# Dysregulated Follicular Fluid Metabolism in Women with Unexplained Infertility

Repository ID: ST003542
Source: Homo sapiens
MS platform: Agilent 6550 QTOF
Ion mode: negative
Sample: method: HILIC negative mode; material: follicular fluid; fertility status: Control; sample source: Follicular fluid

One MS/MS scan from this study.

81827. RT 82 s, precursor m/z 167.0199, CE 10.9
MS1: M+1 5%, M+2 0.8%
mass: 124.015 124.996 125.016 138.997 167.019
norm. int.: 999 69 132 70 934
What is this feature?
C5H3N4O3-; most likely C5H4N4O3 as [M-H]-. No structure assigned.
Annotated peaks: 167.019 = C5H3N4O3- precursor | 124.015 = C4H2N3O2-
Candidates for C5H4N4O3 [M-H]-, with the chance of each: Uric acid, O=c1[nH]c(=O)c2[nH]c(O)nc2[nH]1: 19% | not listed: 81%
